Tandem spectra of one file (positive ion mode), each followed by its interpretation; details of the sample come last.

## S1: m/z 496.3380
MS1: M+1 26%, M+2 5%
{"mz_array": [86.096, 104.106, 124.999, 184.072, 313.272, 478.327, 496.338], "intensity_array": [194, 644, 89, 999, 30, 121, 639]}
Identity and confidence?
Level 3: LPC 16:0 | C24H50NO7P | [M+H]+. RT = 260 s Energy setting: 35.
Annotated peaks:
  496.338 = precursor
  478.327 = C24H49NO6P+
  184.072 = C5H15NO4P+
  124.999 = C2H6O4P+
  104.106 = C5H14NO+
  86.096 = C5H12N+

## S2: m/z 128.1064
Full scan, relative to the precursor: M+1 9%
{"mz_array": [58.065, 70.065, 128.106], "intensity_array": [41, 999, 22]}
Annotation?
Likely formula C7H13NO ([M+H]+, ion C7H14NO+). Estimated probability 0.95. RT = 260 s Energy setting: 35.
Annotated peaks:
  128.106 = precursor
  70.065 = C4H8N+
  58.065 = C3H8N+

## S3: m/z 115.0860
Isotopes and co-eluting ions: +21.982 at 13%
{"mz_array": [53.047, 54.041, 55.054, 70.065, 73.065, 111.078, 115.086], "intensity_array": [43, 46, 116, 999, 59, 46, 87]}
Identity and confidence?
Composition C5H11N2O+; not identified further. Likely class: Carboxylic acids and derivatives. Possibly formed in the source. Estimated probability 1.00. RT = 261 s Energy setting: 35.
Annotated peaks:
  115.086 = precursor
  73.065 = C4H9O+
  70.065 = C4H8N+
  55.054 = C4H7+

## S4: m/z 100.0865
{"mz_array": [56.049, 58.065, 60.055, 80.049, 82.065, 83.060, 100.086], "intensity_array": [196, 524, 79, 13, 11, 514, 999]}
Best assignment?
Composition C4H10N3+; not identified further. Estimated probability 1.00. RT = 264 s Energy setting: 35.
Annotated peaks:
  100.086 = precursor
  83.060 = C4H7N2+
  58.065 = C3H8N+
  56.049 = C3H6N+

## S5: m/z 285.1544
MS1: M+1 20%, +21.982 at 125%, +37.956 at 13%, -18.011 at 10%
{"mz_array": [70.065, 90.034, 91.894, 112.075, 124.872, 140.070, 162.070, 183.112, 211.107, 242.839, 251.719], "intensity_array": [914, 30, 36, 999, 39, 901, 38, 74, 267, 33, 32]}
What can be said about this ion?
Likely formula C12H20N4O4 ([M+H]+, ion C12H21N4O4+). Estimated probability 1.00. RT = 266 s Energy setting: 35.
Possible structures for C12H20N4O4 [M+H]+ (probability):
  CC(=O)N1CCCC1C(=O)NC(C)C(=O)NCC(N)=O (in silico) (0.23)
  other (0.77)
Annotated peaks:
  211.107 = C10H15N2O3+
  183.112 = C9H15N2O2+
  140.070 = C7H10NO2+
  112.075 = C6H10NO+
  70.065 = C4H8N+

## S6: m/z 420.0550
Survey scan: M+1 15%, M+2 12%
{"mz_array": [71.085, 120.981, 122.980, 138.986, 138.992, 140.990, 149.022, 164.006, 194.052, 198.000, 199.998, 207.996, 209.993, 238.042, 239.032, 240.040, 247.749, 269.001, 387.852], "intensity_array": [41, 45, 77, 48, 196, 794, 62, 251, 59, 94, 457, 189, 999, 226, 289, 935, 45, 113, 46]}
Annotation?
Unknown. RT = 267 s Energy setting: 35.

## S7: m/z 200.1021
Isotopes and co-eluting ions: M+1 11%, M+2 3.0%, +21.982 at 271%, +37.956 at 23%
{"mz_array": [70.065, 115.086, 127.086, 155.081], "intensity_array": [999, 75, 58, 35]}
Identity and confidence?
Likely formula C8H13N3O3 ([M+H]+, ion C8H14N3O3+). Likely class: Carboxylic acids and derivatives. Estimated probability 0.97. RT = 268 s Energy setting: 35.
Possible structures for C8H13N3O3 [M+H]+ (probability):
  1-(2-formamidoacetyl)pyrrolidine-2-carboxamide, NC(=O)C1CCCN1C(=O)CNC=O (0.42)
  other (0.58)
Annotated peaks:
  127.086 = C6H11N2O+
  115.086 = C5H11N2O+
  70.065 = C4H8N+

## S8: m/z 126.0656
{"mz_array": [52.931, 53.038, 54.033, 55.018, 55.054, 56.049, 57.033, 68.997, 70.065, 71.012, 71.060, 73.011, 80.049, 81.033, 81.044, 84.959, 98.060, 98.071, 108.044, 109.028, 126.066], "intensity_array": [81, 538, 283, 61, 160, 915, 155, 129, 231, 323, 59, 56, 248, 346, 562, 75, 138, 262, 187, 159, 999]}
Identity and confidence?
Likely formula C5H7N3O ([M+H]+, ion C5H8N3O+). Estimated probability 0.99. RT = 268 s Energy setting: 35.
Annotated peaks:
  126.066 = precursor
  98.071 = C4H8N3+
  81.044 = C4H5N2+
  71.060 = C3H7N2+
  70.065 = C4H8N+
  57.033 = C3H5O+
  56.049 = C3H6N+
  55.054 = C4H7+
  55.018 = C3H3O+
  54.033 = C3H4N+
  53.038 = C4H5+

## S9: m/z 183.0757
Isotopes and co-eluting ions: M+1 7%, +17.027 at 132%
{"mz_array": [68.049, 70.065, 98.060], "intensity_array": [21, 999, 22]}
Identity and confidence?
Composition C8H11N2O3+; not identified further. Estimated probability 0.99. RT = 269 s Energy setting: 35.
Annotated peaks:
  70.065 = C4H8N+

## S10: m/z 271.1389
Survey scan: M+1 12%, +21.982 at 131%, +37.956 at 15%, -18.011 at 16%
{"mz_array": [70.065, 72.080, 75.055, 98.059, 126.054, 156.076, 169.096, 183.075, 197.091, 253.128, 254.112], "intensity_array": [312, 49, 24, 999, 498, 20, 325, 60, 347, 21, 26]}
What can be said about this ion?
Likely formula C11H18N4O4 ([M+H]+, ion C11H19N4O4+). Likely class: Carboxylic acids and derivatives. Estimated probability 0.99. RT = 271 s Energy setting: 35.
Possible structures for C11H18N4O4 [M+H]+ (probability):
  CC(NC(=O)C1CCCN1C=O)C(=O)NCC(N)=O (in silico) (0.15)
  other (0.85)
Annotated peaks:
  197.091 = C9H13N2O3+
  183.075 = C8H11N2O3+
  169.096 = C8H13N2O2+
  126.054 = C6H8NO2+
  98.059 = C5H8NO+
  72.080 = C4H10N+
  70.065 = C4H8N+

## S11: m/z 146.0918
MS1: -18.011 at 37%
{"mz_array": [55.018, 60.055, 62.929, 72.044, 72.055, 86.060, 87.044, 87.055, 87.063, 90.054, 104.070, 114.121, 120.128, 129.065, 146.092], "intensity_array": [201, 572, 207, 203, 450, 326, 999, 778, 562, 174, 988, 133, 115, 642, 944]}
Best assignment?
Likely formula C5H11N3O2 ([M+H]+, ion C5H12N3O2+). Likely class: Carboxylic acids and derivatives. Estimated probability 0.98. RT = 271 s Energy setting: 35.
Annotated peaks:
  146.092 = precursor
  129.065 = C5H9N2O2+
  104.070 = C4H10NO2+
  90.054 = C3H8NO2+
  87.055 = C3H7N2O+
  87.044 = C4H7O2+
  86.060 = C4H8NO+
  72.044 = C3H6NO+
  55.018 = C3H3O+

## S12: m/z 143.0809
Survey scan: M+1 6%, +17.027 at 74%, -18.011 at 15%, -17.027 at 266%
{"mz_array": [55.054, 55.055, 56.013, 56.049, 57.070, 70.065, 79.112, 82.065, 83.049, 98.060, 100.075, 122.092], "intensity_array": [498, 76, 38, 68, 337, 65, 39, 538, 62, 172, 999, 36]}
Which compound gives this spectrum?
Composition C6H11N2O2+; not identified further. Estimated probability 1.00. RT = 272 s Energy setting: 35.
Annotated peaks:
  100.075 = C5H10NO+
  98.060 = C5H8NO+
  83.049 = C5H7O+
  82.065 = C5H8N+
  70.065 = C4H8N+
  57.070 = C4H9+
  56.049 = C3H6N+
  55.054 = C4H7+

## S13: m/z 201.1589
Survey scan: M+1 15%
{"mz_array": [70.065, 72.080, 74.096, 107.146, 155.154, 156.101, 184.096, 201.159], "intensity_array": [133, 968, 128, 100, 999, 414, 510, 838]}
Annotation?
Composition C10H21N2O2+; not identified further. Estimated probability 1.00. RT = 275 s Energy setting: 35.
Annotated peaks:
  201.159 = precursor
  156.101 = C8H14NO2+
  155.154 = C9H19N2+
  74.096 = C4H12N+
  72.080 = C4H10N+
  70.065 = C4H8N+

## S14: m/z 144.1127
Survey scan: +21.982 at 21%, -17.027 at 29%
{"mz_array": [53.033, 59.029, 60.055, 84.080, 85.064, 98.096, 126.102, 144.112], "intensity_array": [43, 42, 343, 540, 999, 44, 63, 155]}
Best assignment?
Likely formula C6H13N3O ([M+H]+, ion C6H14N3O+). Estimated probability 0.99. RT = 275 s Energy setting: 35.
Possible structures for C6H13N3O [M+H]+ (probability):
  2-(4-oxopentyl)guanidine, CC(=O)CCCN=C(N)N (0.28)
  other (0.72)
Annotated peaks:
  144.112 = precursor
  126.102 = C6H12N3+
  85.064 = C5H9O+
  84.080 = C5H10N+

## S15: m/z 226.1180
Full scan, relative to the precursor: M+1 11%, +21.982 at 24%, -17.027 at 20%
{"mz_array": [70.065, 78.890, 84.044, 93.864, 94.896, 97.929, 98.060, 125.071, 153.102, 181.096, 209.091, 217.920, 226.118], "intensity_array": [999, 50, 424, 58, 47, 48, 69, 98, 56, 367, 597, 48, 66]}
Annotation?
Likely formula C10H15N3O3 ([M+H]+, ion C10H16N3O3+). Likely class: Carboxylic acids and derivatives. Estimated probability 0.87. RT = 277 s Energy setting: 35.
Possible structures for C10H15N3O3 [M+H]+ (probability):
  NC(=O)CCC1NC(=O)C2CCCN2C1=O (in silico) (0.20)
  NC(=O)C1CCC(=O)N2CCCC2C(=O)N1 (0.04)
  NC(=O)C1CCCN1C(=O)C1CCC(=O)N1 (0.03)
  other (0.73)
Annotated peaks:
  226.118 = precursor
  209.091 = C10H13N2O3+
  181.096 = C9H13N2O2+
  153.102 = C8H13N2O+
  125.071 = C6H9N2O+
  98.060 = C5H8NO+
  84.044 = C4H6NO+
  70.065 = C4H8N+

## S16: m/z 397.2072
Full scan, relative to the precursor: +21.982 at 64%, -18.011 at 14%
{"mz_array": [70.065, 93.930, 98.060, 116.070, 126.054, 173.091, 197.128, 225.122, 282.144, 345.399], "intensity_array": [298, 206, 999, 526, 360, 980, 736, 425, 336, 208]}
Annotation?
Likely formula C18H28N4O6 ([M+H]+, ion C18H29N4O6+). Likely class: Polypeptides. Estimated probability 0.96. RT = 278 s Energy setting: 35.
Possible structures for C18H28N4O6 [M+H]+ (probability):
  CC(C)C(NC(=O)C1CCCN1C=O)C(=O)NCC(=O)N1CCCC1C(=O)O (in silico) (0.20)
  other (0.80)
Annotated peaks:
  282.144 = C15H22O5+•
  225.122 = C11H17N2O3+
  197.128 = C10H17N2O2+
  173.091 = C7H13N2O3+
  126.054 = C6H8NO2+
  116.070 = C5H10NO2+
  98.060 = C5H8NO+
  70.065 = C4H8N+

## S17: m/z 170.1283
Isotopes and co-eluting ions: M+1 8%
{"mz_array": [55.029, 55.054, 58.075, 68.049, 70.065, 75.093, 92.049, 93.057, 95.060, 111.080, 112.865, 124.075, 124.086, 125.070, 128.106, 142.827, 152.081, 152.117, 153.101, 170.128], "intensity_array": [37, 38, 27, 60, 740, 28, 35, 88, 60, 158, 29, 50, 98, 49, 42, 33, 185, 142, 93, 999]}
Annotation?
Composition C8H16N3O+; not identified further. Estimated probability 0.98. RT = 279 s Energy setting: 35.
Annotated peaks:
  170.128 = precursor
  153.101 = C8H13N2O+
  152.117 = C8H14N3+
  128.106 = C7H14NO+
  125.070 = C6H9N2O+
  124.086 = C6H10N3+
  124.075 = C7H10NO+
  111.080 = C7H11O+
  95.060 = C5H7N2+
  93.057 = C6H7N+•
  92.049 = C6H6N+
  70.065 = C4H8N+
  68.049 = C4H6N+
  55.054 = C4H7+
  55.029 = C2H3N2+

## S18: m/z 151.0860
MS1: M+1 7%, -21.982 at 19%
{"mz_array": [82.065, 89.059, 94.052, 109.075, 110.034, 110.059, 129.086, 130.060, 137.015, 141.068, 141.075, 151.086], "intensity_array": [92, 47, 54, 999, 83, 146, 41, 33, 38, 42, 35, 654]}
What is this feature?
Likely formula C8H10N2O ([M+H]+, ion C8H11N2O+). Estimated probability 0.97. RT = 280 s Energy setting: 35.
Annotated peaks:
  151.086 = precursor
  110.059 = C6H8NO+
  109.075 = C6H9N2+
  82.065 = C5H8N+

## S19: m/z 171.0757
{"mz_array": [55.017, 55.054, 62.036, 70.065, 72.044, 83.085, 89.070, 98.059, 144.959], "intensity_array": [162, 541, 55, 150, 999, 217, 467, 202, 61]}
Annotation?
Composition C7H11N2O3+; not identified further. Estimated probability 0.99. RT = 282 s Energy setting: 35.
Annotated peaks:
  98.059 = C5H8NO+
  89.070 = C3H9N2O+
  83.085 = C6H11+
  72.044 = C3H6NO+
  70.065 = C4H8N+
  55.054 = C4H7+
  55.017 = C3H3O+

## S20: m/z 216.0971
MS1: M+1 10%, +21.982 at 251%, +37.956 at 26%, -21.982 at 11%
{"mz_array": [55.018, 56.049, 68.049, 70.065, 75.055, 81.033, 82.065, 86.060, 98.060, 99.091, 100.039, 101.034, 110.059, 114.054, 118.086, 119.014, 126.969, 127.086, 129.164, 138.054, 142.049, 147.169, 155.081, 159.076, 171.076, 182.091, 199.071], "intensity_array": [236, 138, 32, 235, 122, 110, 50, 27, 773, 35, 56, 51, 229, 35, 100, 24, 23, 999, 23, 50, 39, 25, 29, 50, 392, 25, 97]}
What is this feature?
Likely formula C8H13N3O4 ([M+H]+, ion C8H14N3O4+). Estimated probability 0.86. RT = 284 s Energy setting: 35.
Annotated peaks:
  199.071 = C8H11N2O4+
  171.076 = C7H11N2O3+
  159.076 = C6H11N2O3+
  138.054 = C7H8NO2+
  127.086 = C6H11N2O+
  118.086 = C5H12NO2+
  110.059 = C6H8NO+
  101.034 = C3H5N2O2+
  100.039 = C4H6NO2+
  98.060 = C5H8NO+
  82.065 = C5H8N+
  81.033 = C5H5O+
  75.055 = C2H7N2O+
  70.065 = C4H8N+
  56.049 = C3H6N+
  55.018 = C3H3O+

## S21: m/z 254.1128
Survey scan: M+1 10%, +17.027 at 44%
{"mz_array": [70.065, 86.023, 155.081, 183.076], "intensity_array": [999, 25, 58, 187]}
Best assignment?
Composition C11H16N3O4+; not identified further. Likely class: Carboxylic acids and derivatives. Estimated probability 0.99. RT = 286 s Energy setting: 35.
Annotated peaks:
  183.076 = C8H11N2O3+
  155.081 = C7H11N2O2+
  70.065 = C4H8N+

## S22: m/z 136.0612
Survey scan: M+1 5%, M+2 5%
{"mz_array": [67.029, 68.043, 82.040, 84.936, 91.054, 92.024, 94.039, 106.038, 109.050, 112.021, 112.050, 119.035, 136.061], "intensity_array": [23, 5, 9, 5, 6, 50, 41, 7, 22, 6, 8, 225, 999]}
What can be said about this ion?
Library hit: Adenine; C5H5N5; [M+H]+; Nc1ncnc2[nH]cnc12. Compound class: Organoheterocyclic compounds / Imidazopyrimidines. RT = 287 s Energy setting: 35.
Annotated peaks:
  136.061 = precursor
  119.035 = C5H3N4+
  109.050 = C4H5N4+
  94.039 = C4H4N3+
  92.024 = C4H2N3+
  82.040 = C3H4N3+
  67.029 = C3H3N2+

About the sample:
Organism or sample type: Homo sapiens
Acquired on: Obitrap ID-X Tribrid
Sample metadata: decomposition stage: Fresh; material: tibial bone; method: HILIC, positive ESI, metabolomics; clinical group: deceased body donor; time: 2-10 days (fresh, pre-placement)
Study: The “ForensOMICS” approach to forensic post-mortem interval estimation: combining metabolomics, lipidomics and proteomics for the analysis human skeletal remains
